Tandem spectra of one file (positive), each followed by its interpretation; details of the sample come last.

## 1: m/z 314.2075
peaks = [(70.0659, 5, "C4H8N+"), (71.0499, 25, "C4H7O+"), (72.0813, 2), (84.0562, 3, "C3H6N3+"), (93.0703, 2, "C7H9+"), (100.0762, 60, "C5H10NO+"), (107.0860, 2), (130.0973, 4, "C5H12N3O+"), (154.0973, 2), (172.0965, 3, "C8H14NO3+"), (172.1086, 3, "C7H14N3O2+"), (196.1086, 2), (214.1185, 7, "C9H16N3O3+"), (232.1294, 24, "C9H18N3O4+"), (254.1757, 2), (296.1971, 13, "C15H26N3O3+"), (314.2073, 100, "C15H28N3O4+ precursor")]
Annotation: C15H28N3O4+; most likely C15H27N3O4 as [M+H]+. No structure assigned. CE 27.5.
Structure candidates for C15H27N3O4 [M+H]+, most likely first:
- CC(C)=CCCC(C(=O)O)C1CN(CC(O)CCO)C(=N)N1 (0.15)
- other (0.85)

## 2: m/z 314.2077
peaks = [(70.0660, 11, "C4H8N+"), (72.0816, 39, "C4H10N+"), (84.0447, 4, "C4H6NO+"), (84.0814, 8, "C5H10N+"), (85.0401, 5, "C3H5N2O+"), (98.0604, 5, "C5H8NO+"), (105.0702, 9, "C8H9+"), (107.0860, 24, "C8H11+"), (115.0872, 6, "C5H11N2O+"), (116.0706, 5, "C5H10NO2+"), (127.0869, 18, "C6H11N2O+"), (133.0648, 13, "C9H9O+"), (135.0806, 8, "C9H11O+"), (139.0867, 9, "C7H11N2O+"), (161.0598, 32, "C10H9O2+"), (191.1179, 4), (193.0862, 17), (208.0969, 4), (219.1124, 4, "C12H15N2O2+"), (223.1080, 10), (235.1805, 7, "C14H23N2O+"), (237.1236, 13, "C12H17N2O3+"), (240.1344, 10, "C11H18N3O3+"), (250.1068, 5), (279.1703, 96, "C15H23N2O3+"), (296.1968, 100, "C15H26N3O3+"), (297.1808, 9, "C15H25N2O4+"), (314.2065, 34, "C15H28N3O4+ precursor")]
Annotation: Composition C15H28N3O4+; not identified further. CE 27.5.

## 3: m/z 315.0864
peaks = [(107.0496, 32), (121.0286, 7), (131.0491, 8), (147.0441, 28, "C9H7O2+"), (167.0342, 4), (175.0390, 22, "C10H7O3+"), (176.0466, 5), (177.0184, 4), (199.0751, 5), (223.0753, 8, "C15H11O2+"), (241.0854, 12, "C15H13O3+"), (251.0704, 8, "C16H11O3+"), (269.0807, 90, "C16H13O4+"), (279.0648, 4, "C17H11O4+"), (297.0758, 100, "C17H13O5+"), (315.0858, 5, "C17H15O6+ precursor")]
Annotation: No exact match. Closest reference: Asperochrin F, CC1OC(=O)c2c(ccc(O)c2O)C1O ([M+H]+ 211.0601), shifted by +104.0262 (+C7H4O). So [M+H]+ of C17H14O6. The link is tentative. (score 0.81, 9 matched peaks). CE 27.5.

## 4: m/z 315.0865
peaks = [(107.0496, 33), (121.0287, 9), (131.0491, 4), (147.0442, 29, "C9H7O2+"), (167.0344, 4), (175.0390, 25, "C10H7O3+"), (176.0470, 5), (177.0182, 5), (199.0752, 5), (223.0755, 7, "C15H11O2+"), (241.0857, 12, "C15H13O3+"), (251.0701, 13, "C16H11O3+"), (269.0807, 100, "C16H13O4+"), (279.0649, 5, "C17H11O4+"), (297.0758, 98, "C17H13O5+"), (315.0858, 4, "C17H15O6+ precursor")]
Annotation: Level 3: related to the [M+H]+ ion of Asperochrin F, CC1OC(=O)c2c(ccc(O)c2O)C1O, with +C7H4O (+104.0262 Da). Ion C17H15O6+, neutral C17H14O6. The link is tentative. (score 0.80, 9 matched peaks). CE 27.5.

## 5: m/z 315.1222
peaks = [(107.0495, 3, "C7H7O+"), (131.0493, 3, "C9H7O+"), (137.0598, 3, "C8H9O2+"), (147.0442, 2, "C9H7O2+"), (161.0596, 9, "C10H9O2+"), (167.0859, 4, "C13H11+"), (191.0705, 3, "C11H11O3+"), (195.0809, 10, "C14H11O+"), (212.0831, 3, "C14H12O2+•"), (222.0684, 3, "C15H10O2+•"), (223.0754, 9, "C15H11O2+"), (237.0915, 4, "C16H13O2+"), (239.0704, 3, "C15H11O3+"), (240.0780, 7, "C15H12O3+•"), (251.0706, 6, "C16H11O3+"), (254.0936, 24, "C16H14O3+•"), (255.1015, 10, "C16H15O3+"), (257.0811, 3, "C15H13O4+"), (268.0730, 4, "C16H12O4+•"), (269.0806, 10, "C16H13O4+"), (271.0972, 3, "C16H15O4+"), (282.0884, 5, "C17H14O4+•"), (283.0965, 12, "C17H15O4+"), (285.0751, 5), (297.0757, 7), (297.1114, 3), (300.1000, 9, "C17H16O5+•"), (315.1226, 100, "C18H19O5+ precursor")]
Annotation: C18H19O5+; most likely C18H18O5 as [M+H]+. No structure assigned. CE 27.5.

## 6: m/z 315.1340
peaks = [(70.0659, 4), (72.0815, 5, "C4H10N+"), (163.0388, 3), (179.0858, 20, "C14H11+"), (207.0806, 64, "C15H11O+"), (217.0650, 8, "C16H9O+"), (235.0755, 47, "C16H11O2+"), (252.1021, 100, "C16H14NO2+"), (269.1286, 3), (297.1232, 38, "C17H17N2O3+"), (298.1078, 8, "C17H16NO4+"), (315.1339, 47, "C17H19N2O4+ precursor")]
Annotation: Composition C17H19N2O4+; not identified further. CE 27.5.

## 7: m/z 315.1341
peaks = [(65.0395, 3, "C5H5+"), (67.0551, 16, "C5H7+"), (71.0500, 3, "C4H7O+"), (95.0498, 14, "C6H7O+"), (112.0760, 3), (113.0601, 4, "C6H9O2+"), (154.0866, 4, "C8H12NO2+"), (161.0710, 69, "C9H9N2O+"), (162.0551, 15, "C9H8NO2+"), (197.0963, 4, "C14H13O+"), (203.0823, 5, "C11H11N2O2+"), (211.1122, 2), (213.1263, 5), (237.1276, 2), (239.1438, 2), (240.0890, 4), (255.1118, 4), (283.0975, 4), (297.1244, 4, "C17H17N2O3+"), (315.1344, 100, "C17H19N2O4+ precursor")]
Annotation: C17H19N2O4+; most likely C17H18N2O4 as [M+H]+. No structure assigned. CE 27.5.

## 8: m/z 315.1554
peaks = [(72.0816, 12, "C4H10N+"), (79.0551, 14, "C6H7+"), (81.0707, 17, "C6H9+"), (84.0451, 57, "C4H6NO+"), (94.0656, 10, "C6H8N+"), (95.0857, 6, "C7H11+"), (102.0551, 6, "C4H8NO2+"), (105.0706, 11, "C8H9+"), (107.0860, 63, "C8H11+"), (108.0449, 9, "C6H6NO+"), (110.0604, 16, "C6H8NO+"), (122.0967, 11, "C8H12N+"), (123.0806, 9, "C8H11O+"), (130.0499, 18, "C5H8NO3+"), (133.0648, 10, "C9H9O+"), (138.0544, 6, "C7H8NO2+"), (150.0916, 49, "C9H12NO+"), (151.0755, 12, "C9H11O2+"), (168.1018, 31, "C9H14NO2+"), (186.1126, 44, "C9H16NO3+"), (188.1072, 17, "C12H14NO+"), (206.1175, 14, "C12H16NO2+"), (234.1123, 16, "C13H16NO3+"), (251.1398, 11, "C13H19N2O3+"), (252.1232, 11, "C13H18NO4+"), (297.1443, 19, "C14H21N2O5+"), (298.1289, 12, "C14H20NO6+"), (315.1543, 100, "C14H23N2O6+ precursor")]
Annotation: C14H23N2O6+; most likely C14H22N2O6 as [M+H]+. No structure assigned. CE 27.5.

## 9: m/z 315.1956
peaks = [(81.0707, 3), (131.0857, 4, "C10H11+"), (145.0651, 3, "C10H9O+"), (147.0809, 8, "C10H11O+"), (171.0805, 18, "C12H11O+"), (187.1119, 77, "C13H15O+"), (199.1122, 12, "C14H15O+"), (213.1274, 30, "C15H17O+"), (227.1427, 25, "C16H19O+"), (269.1903, 18, "C19H25O+"), (283.0944, 3), (315.1960, 100, "C20H27O3+ precursor")]
Annotation: Level 2: 1,4a-dimethyl-9-oxo-7-propan-2-yl-3,4,10,10a-tetrahydro-2H-phenanthrene-1-carboxylic acid | C20H26O3 | [M+H]+ | CC(C)c1ccc2c(c1)C(=O)CC1C(C)(C(=O)O)CCCC21C. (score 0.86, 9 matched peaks). CE 27.5.

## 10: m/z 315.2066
peaks = [(144.0809, 26, "C10H10N+"), (170.0964, 100, "C12H12N+"), (171.1042, 33, "C12H13N+•"), (201.1384, 4), (202.1465, 36, "C13H18N2+•"), (315.2067, 83, "C19H27N2O2+ precursor")]
Annotation: Composition C19H27N2O2+; not identified further. CE 27.5.

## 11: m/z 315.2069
peaks = [(144.0810, 27, "C10H10N+"), (170.0965, 100, "C12H12N+"), (171.1043, 30, "C12H13N+•"), (201.1389, 4, "C13H17N2+"), (202.1466, 31, "C13H18N2+•"), (315.2068, 64, "C19H27N2O2+ precursor")]
Annotation: Composition C19H27N2O2+; not identified further. CE 27.5.

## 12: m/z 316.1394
peaks = [(67.0551, 6, "C5H7+"), (70.0296, 19, "C3H4NO+"), (70.0661, 9, "C4H8N+"), (72.0816, 4, "C4H10N+"), (81.0706, 5, "C6H9+"), (86.0972, 29, "C5H12N+"), (88.0400, 12, "C3H6NO2+"), (95.0861, 6, "C7H11+"), (109.1017, 43, "C8H13+"), (116.0344, 4, "C4H6NO3+"), (116.0710, 27, "C5H10NO2+"), (117.0745, 13), (125.0599, 4), (134.0450, 9, "C4H8NO4+"), (137.0963, 100, "C9H13O+"), (155.1067, 10, "C9H15O2+"), (157.1337, 10), (165.0912, 60, "C10H13O2+"), (173.1001, 5), (183.1018, 5, "C10H15O3+"), (185.1287, 8), (201.1121, 4), (228.0654, 10, "C13H10NO3+"), (252.1230, 17, "C13H18NO4+"), (270.1338, 6, "C13H20NO5+"), (280.1181, 15, "C14H18NO5+"), (298.1286, 16, "C14H20NO6+"), (316.1370, 15, "C14H22NO7+ precursor")]
Annotation: C14H22NO7+; most likely C14H21NO7 as [M+H]+. No structure assigned. CE 27.5.

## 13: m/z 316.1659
peaks = [(72.0816, 28, "C4H10N+"), (89.1080, 13, "C4H13N2+"), (94.0293, 6, "C5H4NO+"), (137.0236, 5, "C7H5O3+"), (137.0962, 5, "C9H13O+"), (161.0236, 7, "C9H5O3+"), (165.0913, 4), (186.0553, 6, "C11H8NO2+"), (200.0708, 18, "C12H10NO2+"), (228.0656, 100, "C13H10NO3+"), (299.1397, 9, "C17H19N2O3+"), (316.1656, 48, "C17H22N3O3+ precursor")]
Annotation: C17H22N3O3+; most likely C17H21N3O3 as [M+H]+. No structure assigned. CE 27.5.

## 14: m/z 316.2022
peaks = [(86.0971, 3), (160.0758, 33, "C10H10NO+"), (186.0915, 100, "C12H12NO+"), (187.0993, 37, "C12H13NO+•"), (217.1335, 5, "C13H17N2O+"), (218.1415, 35, "C13H18N2O+•"), (316.2019, 78, "C18H26N3O2+ precursor")]
Annotation: Tentative composition C18H26N3O2+. CE 27.5.

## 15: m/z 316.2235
peaks = [(70.0660, 4, "C4H8N+"), (72.0816, 34, "C4H10N+"), (86.0971, 100, "C5H12N+"), (116.0710, 8, "C5H10NO2+"), (144.0810, 4), (145.0843, 5), (171.1493, 11, "C9H19N2O+"), (173.1287, 4, "C8H17N2O2+"), (199.1443, 11, "C10H19N2O2+"), (199.1807, 18, "C11H23N2O+"), (203.1392, 7, "C9H19N2O3+"), (227.1755, 22, "C12H23N2O2+"), (316.2234, 4, "C15H30N3O4+ precursor")]
Annotation: C15H30N3O4+; most likely C15H29N3O4 as [M+H]+. No structure assigned. CE 27.5.

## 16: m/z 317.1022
peaks = [(121.0654, 9, "C8H9O+"), (149.0597, 8, "C9H9O2+"), (153.0699, 11, "C12H9+"), (160.0756, 4), (181.0648, 24, "C13H9O+"), (186.0916, 10), (187.0991, 5), (193.0494, 4), (196.0521, 3), (198.0680, 5), (207.0444, 5), (209.0604, 4, "C14H9O2+"), (211.0752, 18, "C14H11O2+"), (213.0911, 11, "C14H13O2+"), (218.1415, 4), (235.0394, 4), (239.0705, 11, "C15H11O3+"), (241.0855, 7, "C15H13O3+"), (256.0728, 6), (267.0656, 8, "C16H11O4+"), (284.0685, 7), (285.0763, 5, "C16H13O5+"), (299.0915, 100, "C17H15O5+"), (299.2014, 3), (317.1021, 29, "C17H17O6+ precursor")]
Annotation: C17H17O6+; most likely C17H16O6 as [M+H]+. No structure assigned. CE 27.5.

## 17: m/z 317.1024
peaks = [(91.0547, 5, "C7H7+"), (95.0497, 11, "C6H7O+"), (103.0546, 4, "C8H7+"), (107.0496, 100, "C7H7O+"), (119.0496, 7, "C8H7O+"), (120.0576, 11, "C8H8O+•"), (121.0651, 18, "C8H9O+"), (131.0490, 10, "C9H7O+"), (132.0570, 9), (136.0754, 4), (137.0597, 9, "C8H9O2+"), (149.0599, 23, "C9H9O2+"), (151.0387, 4, "C8H7O3+"), (160.0756, 14), (165.0692, 4, "C13H9+"), (167.0336, 5, "C8H7O4+"), (181.0498, 22, "C9H9O4+"), (183.0806, 12, "C13H11O+"), (186.0906, 4), (193.0492, 7, "C10H9O4+"), (196.0966, 6), (211.0756, 13, "C14H11O2+"), (233.1283, 9), (269.0806, 19, "C16H13O4+"), (273.0759, 5, "C15H13O5+"), (287.0912, 17, "C16H15O5+"), (299.0915, 11, "C17H15O5+"), (317.1026, 21, "C17H17O6+ precursor")]
Annotation: Composition C17H17O6+; not identified further. CE 27.5.

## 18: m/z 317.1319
peaks = [(67.0551, 3, "C5H7+"), (81.0703, 2, "C6H9+"), (83.0739, 8), (93.0708, 3, "C7H9+"), (96.0812, 13, "C6H10N+"), (105.0704, 3, "C8H9+"), (107.0857, 2, "C8H11+"), (124.8541, 2), (149.0961, 3, "C10H13O+"), (159.1157, 3), (160.0760, 15, "C10H10NO+"), (171.1178, 3, "C13H15+"), (183.1180, 2, "C14H15+"), (186.0915, 41, "C12H12NO+"), (187.0996, 16, "C12H13NO+•"), (188.0167, 48, "C10H6NOS+"), (189.0244, 12, "C10H7NOS+•"), (190.0329, 9, "C10H8NOS+"), (218.1421, 15, "C13H18N2O+•"), (231.0589, 25, "C12H11N2OS+"), (232.0663, 43, "C12H12N2OS+•"), (233.0743, 16, "C12H13N2OS+"), (242.0661, 3), (256.0791, 4, "C15H14NOS+"), (271.2059, 3), (274.0896, 45, "C15H16NO2S+"), (299.1212, 4, "C17H19N2OS+"), (317.1322, 100, "C17H21N2O2S+ precursor")]
Annotation: C17H21N2O2S+; most likely C17H20N2O2S as [M+H]+. No structure assigned. CE 27.5.

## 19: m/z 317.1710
peaks = [(67.0552, 10, "C5H7+"), (70.0657, 5, "C4H8N+"), (72.0813, 5, "C4H10N+"), (84.0451, 42, "C4H6NO+"), (93.0701, 5, "C7H9+"), (97.0654, 13, "C6H9O+"), (107.0859, 13, "C8H11+"), (109.1017, 79, "C8H13+"), (110.0604, 5, "C6H8NO+"), (121.0647, 4, "C8H9O+"), (124.1124, 7, "C8H14N+"), (125.0962, 5, "C8H13O+"), (130.0502, 12, "C5H8NO3+"), (134.0966, 8, "C9H12N+"), (135.0808, 7, "C9H11O+"), (150.0671, 4), (152.1071, 34, "C9H14NO+"), (153.0910, 8, "C9H13O2+"), (170.1177, 42, "C9H16NO2+"), (188.1283, 82, "C9H18NO3+"), (190.1226, 11, "C12H16NO+"), (208.1334, 6, "C12H18NO2+"), (236.1284, 8, "C13H18NO3+"), (254.1384, 20, "C13H20NO4+"), (299.0909, 13), (299.1597, 7, "C14H23N2O5+"), (300.1444, 18, "C14H22NO6+"), (317.1701, 100, "C14H25N2O6+ precursor")]
Annotation: C14H25N2O6+; most likely C14H24N2O6 as [M+H]+. No structure assigned. CE 27.5.

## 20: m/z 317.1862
peaks = [(69.0706, 1), (72.0816, 1, "C4H10N+"), (86.0970, 1, "C5H12N+"), (107.0496, 1, "C7H7O+"), (136.0763, 1, "C8H10NO+"), (160.0758, 24, "C10H10NO+"), (173.0838, 5, "C11H11NO+•"), (174.0913, 4, "C11H12NO+"), (176.1068, 2, "C11H14NO+"), (186.0914, 4, "C12H12NO+"), (188.1074, 4, "C12H14NO+"), (198.0918, 1, "C13H12NO+"), (203.0819, 2, "C11H11N2O2+"), (205.1343, 1, "C12H17N2O+"), (215.1172, 1), (216.0887, 1), (217.0974, 3, "C12H13N2O2+"), (218.1050, 6, "C12H14N2O2+•"), (229.0976, 1, "C13H13N2O2+"), (231.1126, 5, "C13H15N2O2+"), (232.1203, 5, "C13H16N2O2+•"), (233.1284, 19, "C13H17N2O2+"), (243.1128, 1, "C14H15N2O2+"), (254.1538, 2, "C17H20NO+"), (289.1904, 1), (299.1750, 1, "C18H23N2O2+"), (302.1626, 5, "C17H22N2O3+•"), (317.1859, 100, "C18H25N2O3+ precursor")]
Annotation: C18H25N2O3+; most likely C18H24N2O3 as [M+H]+. No structure assigned. CE 27.5.

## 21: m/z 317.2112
peaks = [(67.0551, 9, "C5H7+"), (81.0707, 14, "C6H9+"), (95.0861, 10, "C7H11+"), (107.0863, 9, "C8H11+"), (109.1019, 13, "C8H13+"), (121.1014, 17, "C9H13+"), (123.1172, 9, "C9H15+"), (147.1175, 10, "C11H15+"), (149.0602, 16, "C9H9O2+"), (163.0751, 20, "C10H11O2+"), (165.0911, 44, "C10H13O2+"), (179.1066, 17, "C11H15O2+"), (186.0914, 19), (187.0758, 19, "C12H11O2+"), (189.0908, 21, "C12H13O2+"), (191.1065, 27, "C12H15O2+"), (201.0911, 16, "C13H13O2+"), (203.1064, 18, "C13H15O2+"), (205.1223, 37, "C13H17O2+"), (215.1069, 22, "C14H15O2+"), (217.1229, 10, "C14H17O2+"), (218.1422, 10), (229.1229, 26, "C15H17O2+"), (231.1376, 19, "C15H19O2+"), (257.1537, 40, "C17H21O2+"), (275.1648, 11), (299.2004, 64, "C20H27O2+"), (317.2127, 100, "C20H29O3+ precursor")]
Annotation: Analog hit: Androsterone | CC12CCC3C(CCC4CC(O)CCC43C)C1CCC2=O | [M+H-H2O]+ | delta +43.9898 | +CO2. That gives C20H29O3+. The scaffold is a hypothesis. CE 27.5.

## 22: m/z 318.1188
peaks = [(70.0659, 6), (72.0815, 5), (85.0292, 10, "C4H5O2+"), (121.0287, 51, "C7H5O2+"), (139.0391, 100, "C7H7O3+"), (163.0392, 5, "C9H7O3+"), (272.0951, 7)]
Annotation: Composition C13H20NO8+; not identified further. CE 27.5.

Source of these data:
Source given for the study: Selaginella moellendorffii
Mass spectrometer: Q Exactive
Project: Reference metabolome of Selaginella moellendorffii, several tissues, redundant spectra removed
